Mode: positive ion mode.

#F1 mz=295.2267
strong (>30%): 69.0702 [C5H9+] 81.0700 [C6H9+] 95.0855 [C7H11+] 107.0856 [C8H11+] 109.1013 [C8H13+] 121.1014 [C9H13+] 177.1640 [C13H21+]
medium (5-30%): 57.0703 [C4H9+] 67.0546 [C5H7+] 83.0856 [C6H11+] 93.0699 [C7H9+] 123.0806 [C8H11O+] 125.0964 [C8H13O+] 135.1171 [C10H15+] 137.1328 [C10H17+] 149.1326 [C11H17+] 277.2162 [C18H29O2+] 279.2319
Annotation: Composition C18H31O3+; not identified further. Confidence 1.00. RT = 269 s

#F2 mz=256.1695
strong (>30%): 167.0855 [C13H11+]
medium (5-30%): 105.0335 [C7H5O+] 163.0753 168.0889
weak (<5%): 89.0597 164.0787 165.0699
Annotation: Composition C17H22NO+; not identified further. Confidence 1.00. RT = 225 s

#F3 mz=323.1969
strong (>30%): 108.0809 [C7H10N+] 168.1020 [C9H14NO2+] 180.1021 [C10H14NO2+]
medium (5-30%): 95.0856 [C7H11+] 109.0843 110.0602 [C6H8NO+] 113.0598 [C6H9O2+] 124.0759 [C7H10NO+] 138.0917 [C8H12NO+] 150.0915 [C9H12NO+] 156.1019 [C8H14NO2+] 166.0864 [C9H12NO2+] 169.1054 181.1054 245.1648 [C15H21N2O+] 305.1859 [C17H25N2O3+]
weak (<5%): 125.0236 [C6H5O3+] 323.1968 [C17H27N2O4+ precursor]
Annotation: Tentative composition C17H27N2O4+. Confidence 0.64. RT = 181 s

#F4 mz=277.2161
strong (>30%): 67.0546 [C5H7+] 69.0702 [C5H9+] 81.0700 [C6H9+] 93.0699 [C7H9+] 95.0855 [C7H11+] 107.0855 [C8H11+] 109.1013 [C8H13+] 121.1013 [C9H13+] 135.1171 [C10H15+] 219.0569 277.2165 [C18H29O2+ precursor]
medium (5-30%): 71.0494 [C4H7O+] 79.0544 [C6H7+] 123.1169 [C9H15+] 133.1013 [C10H13+] 137.0964 [C9H13O+] 145.1013 [C11H13+] 149.1326 [C11H17+]
Annotation: Composition C18H29O2+; not identified further. Likely class: Fatty Acyls. May be an in-source fragment. Confidence 1.00. RT = 256 s

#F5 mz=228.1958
strong (>30%): 81.0700 [C6H9+] 95.0856 [C7H11+] 109.1013 [C8H13+] 133.1015 [C10H13+] 147.1171 [C11H15+] 175.1484 [C13H19+] 193.1228
medium (5-30%): 55.0547 [C4H7+] 67.0546 [C5H7+] 69.0702 [C5H9+] 83.0857 [C6H11+] 93.0699 [C7H9+] 105.0700 [C8H9+] 119.0858 [C9H11+] 137.0600 165.1275 [C11H17O+] 175.1121 193.1592 [C13H21O+]
Annotation: Composition C13H26NO2+; not identified further. Confidence 1.00. RT = 261 s

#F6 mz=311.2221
strong (>30%): 149.0598 [C9H9O2+]
medium (5-30%): 71.0494 [C4H7O+] 81.0700 [C6H9+] 93.0699 [C7H9+] 95.0856 [C7H11+] 99.0440 [C5H7O2+] 105.0336 [C7H5O+] 105.0700 [C8H9+] 107.0856 [C8H11+] 121.1015 [C9H13+] 123.0806 [C8H11O+] 125.0964 [C8H13O+] 133.1015 [C10H13+] 145.0497 [C6H9O4+] 147.1171 [C11H15+] 150.0631 275.2006 [C18H27O2+] 293.2111 [C18H29O3+]
Annotation: Composition C18H31O4+; not identified further. Confidence 0.96. RT = 222 s

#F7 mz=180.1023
strong (>30%): 180.1021 [C10H14NO2+ precursor]
medium (5-30%): 111.9685 120.0810 [C8H10N+] 121.0887 [C8H11N+•] 123.0807 [C8H11O+] 138.0917 [C8H12NO+] 152.0530 162.0914 [C10H12NO+]
weak (<5%): 85.0285 [C4H5O2+] 93.0699 [C7H9+] 107.0856 [C8H11+] 121.1012 [C9H13+] 129.9791 134.0968 [C9H12N+] 135.0806 [C9H11O+] 135.1171 136.1125 [C9H14N+] 139.9638
Annotation: Composition C10H14NO2+; not identified further. Confidence 1.00. RT = 209 s

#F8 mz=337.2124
strong (>30%): 122.0966 [C8H12N+] 182.1179 [C10H16NO2+] 194.1181 [C11H16NO2+] 212.1283 [C11H18NO3+]
medium (5-30%): 126.0916 [C7H12NO+] 134.0967 [C9H12N+] 138.0917 [C8H12NO+] 152.1071 [C9H14NO+] 156.1020 [C8H14NO2+] 180.1021 [C10H14NO2+] 183.1214 195.1215 210.1128 [C11H16NO3+] 211.1162 213.1319 259.1805 [C16H23N2O+] 319.2018 [C18H27N2O3+] 337.2131 [C18H29N2O4+ precursor]
Annotation: C18H29N2O4+ fits the precursor and fragments; [M+H]+ of C18H28N2O4. Structure not assigned. RT = 201 s

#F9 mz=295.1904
strong (>30%): 81.0700 [C6H9+] 93.0699 [C7H9+] 95.0856 [C7H11+] 109.0649 [C7H9O+] 109.1013 [C8H13+] 111.0805 [C7H11O+] 125.0598 [C7H9O2+] 125.0964 [C8H13O+] 133.1015 [C10H13+] 149.0963 [C10H13O+] 151.1119 [C10H15O+] 153.0911 [C9H13O2+] 165.0912 [C10H13O2+] 167.1068 [C10H15O2+] 183.1019 [C10H15O3+] 195.1021 [C11H15O3+] 209.1175 [C12H17O3+] 277.1797 [C17H25O3+]
Annotation: Composition C17H27O4+; not identified further. Confidence 0.99. RT = 200 s

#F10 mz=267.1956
strong (>30%): 81.0700 [C6H9+] 93.0700 [C7H9+] 95.0856 [C7H11+] 97.0648 [C6H9O+] 105.0700 [C8H9+] 107.0856 [C8H11+] 109.1013 [C8H13+] 119.0859 [C9H11+] 121.1014 [C9H13+] 122.0966 123.0806 [C8H11O+] 133.1015 [C10H13+] 135.1171 [C10H15+] 147.1171 [C11H15+] 149.0962 [C10H13O+] 165.1274 [C11H17O+] 249.1847 [C16H25O2+] 267.1955 [C16H27O3+ precursor]
Annotation: Composition C16H27O3+; not identified further. Confidence 1.00. RT = 235 s

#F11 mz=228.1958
strong (>30%): 67.0546 [C5H7+] 81.0700 [C6H9+] 83.0856 [C6H11+] 95.0855 [C7H11+] 109.1013 [C8H13+] 175.1483 [C13H19+]
medium (5-30%): 55.0547 [C4H7+] 69.0702 [C5H9+] 71.0494 [C4H7O+] 97.1012 [C7H13+] 99.0441 [C5H7O2+] 107.0856 [C8H11+] 119.0857 [C9H11+] 123.0806 [C8H11O+] 133.1014 [C10H13+] 147.1171 [C11H15+] 149.0598 193.1591 [C13H21O+]
Annotation: Composition C13H26NO2+; not identified further. Likely class: Fatty Acyls. Confidence 1.00. RT = 239 s

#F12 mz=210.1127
strong (>30%): 105.0336 [C7H5O+] 149.0598 [C9H9O2+] 210.1127 [C11H16NO3+ precursor]
medium (5-30%): 99.0441 [C5H7O2+] 99.0805 [C6H11O+] 136.0760 [C8H10NO+] 150.0631 153.0910 [C9H13O2+]
weak (<5%): 71.0494 83.0492 93.0699 106.0369 107.0855 109.1013 127.0756 133.1014 150.0914 195.0893
Annotation: Composition C11H16NO3+; not identified further. Likely class: Benzene and substituted derivatives. Confidence 1.00. RT = 202 s

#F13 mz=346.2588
strong (>30%): 107.0856 [C8H11+] 125.0963 [C8H13O+] 127.1120 [C8H15O+] 155.1068 [C9H15O2+] 193.1592 211.1695 [C13H23O2+] 275.2006 [C18H27O2+] 293.2111 [C18H29O3+] 311.2217 [C18H31O4+]
medium (5-30%): 59.0496 [C3H7O+] 93.0699 [C7H9+] 109.1013 [C8H13+] 123.0806 [C8H11O+] 133.1014 [C10H13+] 151.1120 [C10H15O+] 175.1483 [C13H19+] 189.1277 [C13H17O+] 312.2252
Annotation: C18H36NO5+; most likely C18H32O5 as [M+NH4]+. No structure assigned. Confidence 0.91. RT = 213 s

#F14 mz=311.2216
strong (>30%): 67.0545 [C5H7+] 71.0858 [C5H11+] 81.0700 [C6H9+] 93.0699 [C7H9+] 95.0855 [C7H11+] 99.0805 [C6H11O+] 107.0856 [C8H11+] 109.1013 [C8H13+] 119.0857 [C9H11+] 125.0963 133.1014 [C10H13+] 137.0964 139.1121 [C9H15O+] 151.1118 155.1068 [C9H15O2+] 275.2006 [C18H27O2+] 277.2162 293.2111 [C18H29O3+]
Annotation: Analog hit: FA 18:2;O | [M+H-H2O]+ | delta +31.9898 | +O2. 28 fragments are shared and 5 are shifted. That gives C18H31O4+. The scaffold is a hypothesis. RT = 249 s

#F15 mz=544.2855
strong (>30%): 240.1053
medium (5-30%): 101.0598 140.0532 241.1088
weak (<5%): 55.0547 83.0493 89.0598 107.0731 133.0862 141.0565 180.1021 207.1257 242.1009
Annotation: No annotation. RT = 196 s

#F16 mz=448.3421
strong (>30%): 430.3317 [C27H44NO3+] 431.3350
medium (5-30%): 128.0709 [C6H10NO2+] 429.3200
weak (<5%): 81.0337 100.0757 126.0917 140.1073 147.1170 156.1019 161.1324 180.1021 [C10H14NO2+] 255.2107 273.2213 [C19H29O+] 323.1760 325.1546 432.3384 448.3421 [C27H46NO4+ precursor]
Annotation: Composition C27H46NO4+; not identified further. Likely class: Steroids and steroid derivatives. Confidence 1.00. RT = 210 s

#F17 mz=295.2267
strong (>30%): 67.0546 [C5H7+] 71.0858 [C5H11+] 81.0700 [C6H9+] 83.0856 [C6H11+] 93.0699 [C7H9+] 95.0855 [C7H11+] 97.1012 [C7H13+] 99.0805 [C6H11O+] 107.0856 [C8H11+] 109.1013 [C8H13+] 111.0806 [C7H11O+] 121.1014 [C9H13+] 125.0963 [C8H13O+] 133.1015 [C10H13+] 151.1119 [C10H15O+] 161.1324 [C12H17+] 189.1125 277.2161 [C18H29O2+]
Annotation: Composition C18H31O3+; not identified further. Likely class: Fatty Acyls. Confidence 1.00. RT = 229 s

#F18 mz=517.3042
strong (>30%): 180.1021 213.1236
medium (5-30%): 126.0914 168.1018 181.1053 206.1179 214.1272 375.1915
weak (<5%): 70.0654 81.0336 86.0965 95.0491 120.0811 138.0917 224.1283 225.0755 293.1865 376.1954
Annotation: No confident match or formula. RT = 208 s

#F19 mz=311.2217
strong (>30%): 81.0700 [C6H9+] 95.0856 [C7H11+] 107.0856 [C8H11+] 109.1013 [C8H13+] 121.1014 [C9H13+] 133.1015 [C10H13+] 149.0962 [C10H13O+] 275.2006 [C18H27O2+] 293.2111 [C18H29O3+]
medium (5-30%): 67.0546 [C5H7+] 71.0858 [C5H11+] 93.0699 [C7H9+] 119.0857 [C9H11+] 125.0964 [C8H13O+] 135.1170 [C10H15+] 177.1276 [C12H17O+] 257.1900 [C18H25O+] 311.2195 [C18H31O4+ precursor]
Annotation: Composition C18H31O4+; not identified further. Confidence 1.00. RT = 259 s

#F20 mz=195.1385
strong (>30%): 67.0546 [C5H7+] 81.0700 [C6H9+] 89.0597 93.0699 [C7H9+] 95.0855 [C7H11+] 107.0856 [C8H11+] 133.1015 [C10H13+] 135.1171 [C10H15+] 149.1326 [C11H17+]
medium (5-30%): 69.0702 [C5H9+] 79.0544 [C6H7+] 81.0336 [C5H5O+] 83.0856 [C6H11+] 91.0542 [C7H7+] 121.1014 [C9H13+] 131.0859 [C10H11+] 159.1169 [C12H15+] 195.1385 [C12H19O2+ precursor]
Annotation: Composition C12H19O2+; not identified further. Confidence 1.00. RT = 243 s

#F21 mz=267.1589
strong (>30%): 99.0441 [C5H7O2+] 209.1174 [C12H17O3+] 249.1485 [C15H21O3+]
medium (5-30%): 97.0648 [C6H9O+] 101.0598 [C5H9O2+] 121.1013 [C9H13+] 123.0806 [C8H11O+] 125.0599 [C7H9O2+] 125.0963 [C8H13O+] 141.0914 [C8H13O2+] 149.0962 [C10H13O+] 167.1067 [C10H15O2+] 189.1277 [C13H17O+] 191.1069 [C12H15O2+] 207.1382 [C13H19O2+] 210.1209 231.1379 [C15H19O2+] 267.1588 [C15H23O4+ precursor]
Annotation: Composition C15H23O4+; not identified further. Confidence 1.00. RT = 184 s

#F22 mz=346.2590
strong (>30%): 67.0546 [C5H7+] 69.0702 [C5H9+] 81.0700 [C6H9+] 83.0856 [C6H11+] 93.0699 [C7H9+] 95.0855 [C7H11+] 99.0805 [C6H11O+] 107.0857 [C8H11+] 109.1013 [C8H13+] 121.1013 [C9H13+] 125.0964 [C8H13O+] 133.1014 [C10H13+] 139.1121 [C9H15O+] 155.1067 [C9H15O2+] 173.1175 [C9H17O3+] 275.2006 [C18H27O2+] 293.2114 [C18H29O3+] 300.1956
Annotation: Composition C18H36NO5+; not identified further. Confidence 1.00. RT = 238 s

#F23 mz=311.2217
strong (>30%): 81.0700 [C6H9+] 93.0699 [C7H9+] 95.0855 [C7H11+] 99.0441 [C5H7O2+] 99.0804 [C6H11O+] 101.0598 [C5H9O2+] 107.0856 [C8H11+] 119.0857 [C9H11+] 121.1014 [C9H13+] 123.0806 [C8H11O+] 125.0963 [C8H13O+] 127.1120 [C8H15O+] 133.1015 [C10H13+] 147.1170 [C11H15+] 155.1068 [C9H15O2+] 189.1277 275.2003 [C18H27O2+] 293.2112 [C18H29O3+]
Annotation: Composition C18H31O4+; not identified further. Confidence 1.00. RT = 200 s

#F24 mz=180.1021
strong (>30%): 180.1021 [C10H14NO2+ precursor]
medium (5-30%): 57.0340 [C3H5O+] 99.0440 [C5H7O2+] 111.9685 120.0810 [C8H10N+] 121.0887 [C8H11N+•] 134.0967 [C9H12N+] 138.0916 [C8H12NO+] 162.0913 [C10H12NO+]
weak (<5%): 85.0285 [C4H5O2+] 107.0856 [C8H11+] 110.0966 [C7H12N+] 112.9669 121.1014 [C9H13+] 122.0966 [C8H12N+] 123.0806 [C8H11O+] 136.1125 [C9H14N+] 139.9637
Annotation: Composition C10H14NO2+; not identified further. Confidence 0.94. RT = 199 s

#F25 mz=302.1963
strong (>30%): 180.1021 209.1175 [C12H17O3+] 249.1485 [C15H21O3+] 267.1591 [C15H23O4+]
medium (5-30%): 99.0441 [C5H7O2+] 123.0806 [C8H11O+] 127.0756 [C7H11O2+] 163.1117 [C11H15O+] 167.1067 [C10H15O2+] 181.1224 [C11H17O2+] 191.1070 [C12H15O2+] 210.1208 231.1380 [C15H19O2+] 243.1490 249.1847 257.1284 267.1953 268.1625
Annotation: C15H28NO5+; most likely C15H24O5 as [M+NH4]+. No structure assigned. Confidence 0.97. RT = 180 s

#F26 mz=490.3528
strong (>30%): 135.0807 [C9H11O+] 147.0807 [C10H11O+] 149.0962 [C10H13O+] 161.1325 [C12H17+] 255.2107 [C19H27+] 273.2214 [C19H29O+] 412.3211 [C27H42NO2+]
medium (5-30%): 107.0856 [C8H11+] 109.1014 [C8H13+] 123.0807 [C8H11O+] 145.1014 [C11H13+] 147.1170 [C11H15+] 159.1168 [C12H15+] 180.1022 [C10H14NO2+] 274.2247 395.2945 [C27H39O2+] 413.3247 443.3156 [C28H43O4+]
Annotation: Composition C29H48NO5+; not identified further. Likely class: Steroids and steroid derivatives. Confidence 0.97. RT = 217 s

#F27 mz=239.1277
strong (>30%): 59.0496 [C3H7O+] 105.0336 [C7H5O+] 163.0753 [C10H11O2+]
medium (5-30%): 106.0369 164.0788
weak (<5%): 57.0340 [C3H5O+] 60.0529 117.0911 123.0442
Annotation: C13H19O4+; most likely C13H18O4 as [M+H]+. No structure assigned. Likely class: Benzene and substituted derivatives. Confidence 0.99. RT = 235 s.
Candidates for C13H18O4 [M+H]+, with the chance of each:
1-(1-hydroxypropan-2-yloxy)propan-2-yl benzoate, CC(CO)OCC(C)OC(=O)c1ccccc1 0.05
3-(3-hydroxypropoxy)propyl benzoate, O=C(OCCCOCCCO)c1ccccc1 0.04
1-(2-hydroxypropoxy)propan-2-yl benzoate, CC(O)COCC(C)OC(=O)c1ccccc1 0.03
other 0.88

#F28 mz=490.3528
strong (>30%): 255.2107 [C19H27+] 273.2212 [C19H29O+] 430.3315 [C27H44NO3+] 431.3349 490.3527 [C29H48NO5+ precursor]
medium (5-30%): 70.0654 [C4H8N+] 100.0757 [C5H10NO+] 121.0649 [C8H9O+] 147.1170 [C11H15+] 161.0961 [C11H13O+] 161.1324 [C12H17+] 165.0912 [C10H13O2+] 256.2140 274.2245 383.2945 [C26H39O2+] 384.2975 412.3209 [C27H42NO2+] 413.3247
Annotation: Composition C29H48NO5+; not identified further. Likely class: Steroids and steroid derivatives. Confidence 1.00. RT = 246 s

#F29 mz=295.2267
strong (>30%): 67.0546 [C5H7+] 71.0858 [C5H11+] 81.0700 [C6H9+] 83.0856 [C6H11+] 93.0699 [C7H9+] 95.0855 [C7H11+] 99.0804 [C6H11O+] 107.0856 [C8H11+] 109.1013 [C8H13+] 111.0806 [C7H11O+] 121.1014 [C9H13+] 133.1015 [C10H13+] 147.1170 [C11H15+] 165.1275 [C11H17O+] 277.2162 [C18H29O2+] 295.2267 [C18H31O3+ precursor]
medium (5-30%): 135.1172 [C10H15+] 151.1118 [C10H15O+]
Annotation: Composition C18H31O3+; not identified further. Confidence 1.00. RT = 248 s

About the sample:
Sample origin: Homo sapiens
Instrument: Q Exactive
Study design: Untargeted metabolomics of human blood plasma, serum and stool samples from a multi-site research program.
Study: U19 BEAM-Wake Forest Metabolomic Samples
Keywords: Serum, Plasma, Fecal
Accession: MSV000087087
